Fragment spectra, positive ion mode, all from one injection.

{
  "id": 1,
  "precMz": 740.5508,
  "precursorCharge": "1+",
  "data": [[309.2784, 999, "C20H37O2+"], [310.2817, 242], [89.0602, 197, "C4H9O2+"], [133.0860, 126], [177.1121, 40, "C8H17O4+"], [283.2628, 31]]
}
Likely formula C38H74O12 ([M+NH4]+, ion C38H78NO12+). Class: Fatty Acyls. Estimated probability 1.00. Retention time: 5.9 min.
Structure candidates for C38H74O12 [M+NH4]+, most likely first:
  CCCCCCCCC=CCCCCCCCC(=O)OCCOCCOCCOCCOCCOCCOCCOCCOCCOCCO (in silico) (22%)
  not listed (78%)

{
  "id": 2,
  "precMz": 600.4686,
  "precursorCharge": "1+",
  "data": [[89.0602, 999, "C4H9O2+"], [133.0860, 610], [177.1120, 195, "C8H17O4+"], [85.1017, 143, "C6H13+"], [283.2628, 120, "C18H35O2+"], [87.0446, 105, "C4H7O2+"], [117.0912, 73, "C6H13O2+"], [257.2472, 68, "C16H33O2+"], [583.4416, 51, "C30H63O10+ (NH3 lost)"], [90.0634, 51], [102.0678, 49], [80.0550, 48], [221.1381, 46, "C10H21O5+"], [97.1016, 45, "C7H13+"], [134.0892, 42], [301.2734, 39], [415.2530, 31]]
}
Ion formula C30H66NO10+; adduct and structure open. Class: Organooxygen compounds. Estimated probability 1.00. Retention time: 5.5 min.

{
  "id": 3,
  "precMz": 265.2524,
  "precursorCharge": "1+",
  "data": [[265.2523, 999, "precursor"], [95.0860, 615, "C7H11+"], [247.2417, 497, "C18H31+ (H2O lost)"], [81.0704, 459, "C6H9+"], [83.0861, 427, "C6H11+"], [97.1016, 419, "C7H13+"], [121.1013, 394, "C9H13+"], [135.1168, 386, "C10H15+"], [109.1014, 362, "C8H13+"], [149.1324, 255, "C11H17+"], [123.1170, 192, "C9H15+"], [111.1171, 191, "C8H15+"], [107.0858, 190, "C8H11+"], [93.0703, 172, "C7H9+"], [163.1479, 155, "C12H19+"], [248.2451, 124], [137.1324, 107, "C10H17+"], [79.0548, 105, "C6H7+"], [97.0653, 99, "C6H9O+"], [177.1636, 90, "C13H21+ (C5H12O lost)"], [111.0806, 88, "C7H11O+"], [105.0339, 86], [151.1481, 83, "C11H19+"], [225.1272, 75], [165.1637, 71, "C12H21+"], [85.1017, 65, "C6H13+"], [191.1795, 61, "C14H23+ (C4H10O lost)"], [85.0653, 54, "C5H9O+"]]
}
Ion formula C18H33O+; adduct and structure open. Class: Fatty Acyls. Estimated probability 1.00. Retention time: 5.5 min.

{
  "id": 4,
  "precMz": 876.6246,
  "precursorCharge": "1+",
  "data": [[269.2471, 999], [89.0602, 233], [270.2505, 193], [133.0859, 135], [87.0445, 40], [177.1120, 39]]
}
Unknown. Retention time: 5.7 min.

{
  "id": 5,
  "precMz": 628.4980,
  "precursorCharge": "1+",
  "data": [[89.0602, 999, "C4H9O2+"], [133.0860, 582], [177.1120, 189, "C8H17O4+"], [85.1017, 157, "C6H13+"], [284.2661, 153], [283.2627, 126], [87.0446, 82, "C4H7O2+"], [117.0912, 80, "C6H13O2+"], [285.2771, 78], [611.4727, 68, "C32H67O10+ (NH3 lost)"], [97.1016, 52, "C7H13+"], [134.0893, 45], [90.0634, 43], [221.1383, 42, "C10H21O5+"], [329.3047, 41, "C20H41O3+"], [83.0861, 38, "C6H11+"], [111.1171, 35, "C8H15+"], [415.2537, 33, "C18H39O10+"]]
}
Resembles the [M+NH4]+ spectrum of Polidocanol (CCCCCCCCCCCCOCCOCCOCCOCCOCCOCCOCCOCCOCCO, m/z 600.4681); the precursor differs by +C2H4. So [M+NH4]+ of C32H66O10. Likely change: C2H4 more (chain two carbons longer, or two methyls). Treat the relationship as a lead only. Retention time: 5.8 min.

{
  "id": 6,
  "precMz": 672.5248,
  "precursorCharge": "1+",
  "data": [[89.0602, 999, "C4H9O2+"], [133.0860, 484], [85.1017, 170, "C6H13+"], [177.1121, 158, "C8H17O4+"], [117.0913, 74, "C6H13O2+"], [87.0446, 72, "C4H7O2+"], [97.1016, 48, "C7H13+"], [90.0635, 47], [285.2785, 42, "C18H37O2+"], [83.0861, 41, "C6H11+"], [134.0893, 33], [655.4977, 32], [111.1171, 31], [221.1383, 31]]
}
Likely formula C34H70O11 ([M+NH4]+, ion C34H74NO11+). Class: Organooxygen compounds. Estimated probability 0.98. Retention time: 5.7 min.
Structure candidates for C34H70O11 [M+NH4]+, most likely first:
  CCCCCCCCCCCCCCOCCOCCOCCOCCOCCOCCOCCOCCOCCOCCO (50%)
  not listed (50%)

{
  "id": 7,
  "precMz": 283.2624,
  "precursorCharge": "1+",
  "data": [[283.2628, 999, "precursor"], [95.0860, 535, "C7H11+"], [83.0861, 534], [97.1016, 497, "C7H13+"], [81.0704, 467], [135.1168, 462, "C10H15+"], [121.1013, 418, "C9H13+"], [247.2418, 397, "C18H31+ (2 H2O lost)"], [149.1324, 349, "C11H17+"], [85.1017, 338], [109.1015, 336, "C8H13+"], [107.0858, 306, "C8H11+"], [93.0703, 261], [163.1480, 238], [97.0652, 224, "C6H9O+"], [265.2523, 214, "C18H33O+ (H2O lost)"], [139.1117, 205, "C9H15O+"], [111.1171, 199, "C8H15+"], [111.0807, 193, "C7H11O+"], [125.0962, 186, "C8H13O+"], [153.1273, 174, "C10H17O+"], [177.1635, 169], [123.1169, 163, "C9H15+"], [167.1430, 126, "C11H19O+"], [191.1792, 124], [248.2450, 98], [79.0548, 95], [181.1586, 87, "C12H21O+"]]
}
[M+H]+ of C18H34O2. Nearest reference: FA 18:1; the fit is partial. Compound class: fatty acid. Retention time: 5.4 min.

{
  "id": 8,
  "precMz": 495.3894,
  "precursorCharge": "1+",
  "data": [[89.0602, 999, "C4H9O2+"], [133.0860, 452], [85.1017, 177, "C6H13+"], [177.1121, 118, "C8H17O4+"], [97.1016, 51, "C7H13+"], [87.0446, 47, "C4H7O2+"], [90.0635, 47], [117.0913, 44, "C6H13O2+"], [134.0894, 35]]
}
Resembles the [M+H]+ spectrum of Laureth-5 (CCCCCCCCCCCCOCCOCCOCCOCCOCCO, m/z 407.3367); the precursor differs by +C4H8O2. So [M+H]+ of C26H54O8. The scaffold is a hypothesis. Retention time: 5.4 min.

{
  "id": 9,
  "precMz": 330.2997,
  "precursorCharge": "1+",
  "data": [[254.2476, 999, "C16H32NO+ (C3H8O2 lost)"], [255.2508, 217], [120.1021, 102, "C5H14NO2+"], [330.3000, 36, "precursor"]]
}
Likely formula C19H39NO3 ([M+H]+, ion C19H40NO3+). Class: Fatty Acyls. Estimated probability 0.99. Retention time: 5.4 min.

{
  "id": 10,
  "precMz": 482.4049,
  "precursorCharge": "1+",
  "data": [[89.0602, 999], [133.0860, 660], [283.1748, 260, "C12H27O7+"], [85.1017, 229, "C6H13+"], [177.1120, 209], [255.2315, 201, "C16H31O2+"], [465.3781, 189, "C25H53O7+ (NH3 lost)"], [466.3815, 73], [134.0892, 49], [90.0634, 45], [284.1780, 42], [271.2626, 38], [99.1172, 36], [239.1486, 36], [195.1224, 35], [87.0446, 33], [111.1171, 31], [113.1327, 30]]
}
Likely formula C25H52O7 ([M+NH4]+, ion C25H56NO7+). Class: Organooxygen compounds. Estimated probability 0.99. Retention time: 5.6 min.
Structure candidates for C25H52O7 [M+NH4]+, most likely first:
  CCCCCCCCCCCCCOCCOCCOCCOCCOCCOCCO (30%)
  CC(C)CCCCCCCCCCOCCOCCOCCOCCOCCOCCO (9%)
  not listed (61%)

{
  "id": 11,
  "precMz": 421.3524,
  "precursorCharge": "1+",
  "data": [[89.0602, 999], [133.0859, 571], [255.2315, 351], [85.1017, 237, "C6H13+"], [180.9894, 186], [239.1486, 168, "C10H23O6+"], [177.1120, 91], [95.0859, 47, "C7H11+"], [90.0634, 43], [151.0964, 40], [87.0445, 38], [134.0892, 37], [195.1225, 36], [421.3513, 32, "precursor"], [152.9945, 31], [97.1016, 31], [109.1014, 31], [99.1171, 31]]
}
Likely formula C23H48O6 ([M+H]+, ion C23H49O6+). Class: Organooxygen compounds. Estimated probability 0.98. Retention time: 5.6 min.
Structure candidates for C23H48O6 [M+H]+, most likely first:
  2-[2-[2-[2-(2-tridecoxyethoxy)ethoxy]ethoxy]ethoxy]ethanol, CCCCCCCCCCCCCOCCOCCOCCOCCOCCO (30%)
  not listed (70%)

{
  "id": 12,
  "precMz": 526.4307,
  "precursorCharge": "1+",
  "data": [[89.0602, 999], [133.0859, 676], [177.1120, 216], [327.2008, 190, "C14H31O8+"], [85.1017, 184, "C6H13+"], [509.4043, 119, "C27H57O8+ (NH3 lost)"], [510.4074, 54], [134.0892, 49], [90.0634, 44], [221.1381, 44], [269.2472, 44, "C17H33O2+"], [117.0912, 41, "C6H13O2+"], [87.0445, 40, "C4H7O2+"], [183.2105, 38], [283.1750, 35], [328.2039, 35], [99.1172, 34], [271.2627, 33], [97.1015, 32], [315.2889, 31]]
}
Likely formula C27H56O8 ([M+NH4]+, ion C27H60NO8+). Class: Organooxygen compounds. Estimated probability 0.96. Retention time: 5.6 min.
Structure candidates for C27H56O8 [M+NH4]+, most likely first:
  CCCCCCCCCCCCCOCCOCCOCCOCCOCCOCCOCCO (19%)
  CCCCCCCCCCCC(C)OCCOCCOCCOCCOCCOCCOCCO (in silico) (10%)
  not listed (71%)

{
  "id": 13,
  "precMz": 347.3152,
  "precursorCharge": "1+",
  "data": [[89.0602, 999], [151.0965, 300, "C6H15O4+"], [133.0860, 182], [85.1018, 161, "C6H13+"], [90.0635, 50], [107.0706, 46, "C4H11O3+"]]
}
Ion formula C20H43O4+; adduct and structure open. Class: Organooxygen compounds. Estimated probability 1.00. Retention time: 5.8 min.

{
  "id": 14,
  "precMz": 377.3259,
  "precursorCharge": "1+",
  "data": [[89.0602, 999], [133.0859, 462], [195.1226, 427, "C8H19O5+"], [85.1017, 241, "C6H13+"], [177.1120, 92], [107.0705, 79, "C4H11O3+"], [151.0964, 78, "C6H15O4+"], [377.3263, 66, "precursor"], [90.0635, 48], [196.1259, 45], [255.2313, 39], [134.0892, 33]]
}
Ion formula C21H45O5+; adduct and structure open. Class: Organooxygen compounds. Estimated probability 1.00. Retention time: 5.6 min.

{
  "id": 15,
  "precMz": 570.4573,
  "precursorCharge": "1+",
  "data": [[89.0602, 999, "C4H9O2+"], [133.0859, 634], [177.1120, 208, "C8H17O4+"], [85.1017, 186, "C6H13+"], [371.2271, 103, "C16H35O9+"], [553.4309, 72, "C29H61O9+ (NH3 lost)"], [117.0912, 52, "C6H13O2+"], [87.0445, 50, "C4H7O2+"], [134.0893, 48], [90.0635, 46], [271.2630, 40, "C17H35O2+"], [221.1380, 40, "C10H21O5+"], [183.2106, 36, "C13H27+"], [554.4341, 32]]
}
Level 3: related to the [M+NH4]+ ion of Polidocanol, CCCCCCCCCCCCOCCOCCOCCOCCOCCOCCOCCOCCOCCO, with -CH2O (-30.0106 Da). So [M+NH4]+ of C29H60O9. The scaffold is a hypothesis. Retention time: 5.6 min.

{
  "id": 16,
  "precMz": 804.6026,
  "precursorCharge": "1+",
  "data": [[89.0602, 999, "C4H9O2+"], [133.0860, 510], [177.1120, 180, "C8H17O4+"], [85.1017, 155, "C6H13+"], [87.0446, 128, "C4H7O2+"], [117.0912, 106, "C6H13O2+"], [285.2787, 48, "C18H37O2+"], [97.1016, 46, "C7H13+"], [90.0635, 39], [134.0893, 39], [83.0861, 37], [131.0703, 32], [221.1382, 30]]
}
Likely formula C40H82O14 ([M+NH4]+, ion C40H86NO14+). Class: Organooxygen compounds. Estimated probability 0.93. Retention time: 5.7 min.
Structure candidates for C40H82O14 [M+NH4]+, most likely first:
  CCCCCCCCCCCCCCOCCOCCOCCOCCOCCOCCOCCOCCOCCOCCOCCOCCOCCO (49%)
  not listed (51%)

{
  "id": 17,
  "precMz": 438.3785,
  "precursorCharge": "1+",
  "data": [[89.0602, 999], [133.0860, 655], [239.1486, 374, "C10H23O6+"], [421.3519, 180, "C23H49O6+ (NH3 lost)"], [85.1017, 158, "C6H13+"], [177.1121, 126], [269.2473, 72], [422.3551, 68], [151.0964, 57, "C6H15O4+"], [90.0635, 54], [240.1521, 50], [134.0894, 49], [195.1225, 46, "C8H19O5+"], [87.0446, 30]]
}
Likely formula C23H48O6 ([M+NH4]+, ion C23H52NO6+). Class: Organooxygen compounds. Estimated probability 0.99. Retention time: 5.7 min.
Structure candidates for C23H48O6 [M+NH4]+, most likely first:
  2-[2-[2-[2-(2-tridecoxyethoxy)ethoxy]ethoxy]ethoxy]ethanol, CCCCCCCCCCCCCOCCOCCOCCOCCOCCO (30%)
  not listed (70%)

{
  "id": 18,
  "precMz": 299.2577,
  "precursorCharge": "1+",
  "data": [[97.1016, 999, "C7H13+"], [83.0861, 961, "C6H11+"], [95.0860, 908, "C7H11+"], [81.0705, 782, "C6H9+"], [109.1015, 731, "C8H13+"], [299.2577, 559, "precursor"], [133.1012, 496], [111.1171, 484, "C8H15+"], [99.0808, 398, "C6H11O+"], [245.2262, 397, "C18H29+ (3 H2O lost)"], [263.2367, 391, "C18H31O+ (2 H2O lost)"], [123.1169, 376, "C9H15+"], [173.1323, 317], [121.1013, 282, "C9H13+"], [147.1168, 280, "C11H15+"], [135.1168, 272, "C10H15+"], [149.1324, 246, "C11H17+"], [107.0859, 240, "C8H11+"], [161.1324, 237, "C12H17+"], [85.1017, 218, "C6H13+"], [175.1481, 215], [93.0704, 195, "C7H9+"], [119.0857, 186, "C9H11+"], [163.1480, 183, "C12H19+"], [127.1118, 179, "C8H15O+"], [113.0963, 177, "C7H13O+"], [137.1324, 175, "C10H17+"], [125.1326, 152, "C9H17+"]]
}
Ion formula C18H35O3+; adduct and structure open. Estimated probability 1.00. Retention time: 5.5 min.

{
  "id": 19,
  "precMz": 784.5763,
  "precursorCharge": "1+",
  "data": [[309.2784, 999, "C20H37O2+"], [310.2817, 226], [89.0602, 218, "C4H9O2+"], [133.0859, 146], [177.1120, 38], [95.0860, 33], [81.0704, 31]]
}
Likely formula C40H78O13 ([M+NH4]+, ion C40H82NO13+). Estimated probability 0.98. Retention time: 5.8 min.
Structure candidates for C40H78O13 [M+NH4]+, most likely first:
  CCCCCCCCC=CCCCCCCCC(=O)OCCOCCOCCOCCOCCOCCOCCOCCOCCOCCOCCO (in silico) (20%)
  not listed (80%)

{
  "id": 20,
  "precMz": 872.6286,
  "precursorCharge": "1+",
  "data": [[309.2784, 999, "C20H37O2+"], [89.0602, 270, "C4H9O2+"], [310.2817, 225], [133.0859, 166], [177.1120, 45, "C8H17O4+"], [283.2628, 43, "C18H35O2+"], [87.0446, 40, "C4H7O2+"], [95.0859, 35], [81.0704, 32]]
}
Likely formula C44H86O15 ([M+NH4]+, ion C44H90NO15+). Estimated probability 0.92. Retention time: 5.8 min.
Structure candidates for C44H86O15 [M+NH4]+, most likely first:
  CCCCCCCCC=CCCCCCCCC(=O)OCCOCCOCCOCCOCCOCCOCCOCCOCCOCCOCCOCCOCCO (in silico) (20%)
  not listed (80%)

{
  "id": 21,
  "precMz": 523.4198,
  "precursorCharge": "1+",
  "data": [[89.0602, 999], [133.0860, 461], [85.1017, 168, "C6H13+"], [177.1120, 128], [479.3940, 93, "C26H55O7+ (C2H4O lost)"], [97.1016, 51, "C7H13+"], [283.1749, 47, "C12H27O7+"], [117.0912, 39], [90.0634, 36], [83.0860, 35], [285.2784, 35], [87.0445, 34]]
}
Likely formula C28H58O8 ([M+H]+, ion C28H59O8+). Class: Organooxygen compounds. Estimated probability 0.98. Retention time: 5.8 min.
Structure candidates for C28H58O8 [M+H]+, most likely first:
  CCCCCCCCCCCCCCOCCOCCOCCOCCOCCOCCOCCO (47%)
  not listed (53%)

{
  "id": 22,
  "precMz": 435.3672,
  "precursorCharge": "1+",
  "data": [[89.0602, 999], [133.0860, 426], [85.1017, 175, "C6H13+"], [239.1487, 87, "C10H23O6+"], [177.1120, 73], [90.0635, 51], [195.1225, 39], [151.0965, 34], [83.0861, 34], [97.1016, 32]]
}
Ion formula C24H51O6+; adduct and structure open. Class: Organooxygen compounds. Estimated probability 1.00. Retention time: 5.8 min.

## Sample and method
Listed for the study as a whole: Homo sapiens, environmental samples
MS platform: Orbitrap (Q-Exactive)
Study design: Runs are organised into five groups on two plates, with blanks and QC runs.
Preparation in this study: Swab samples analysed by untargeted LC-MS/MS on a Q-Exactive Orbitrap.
Material: swab
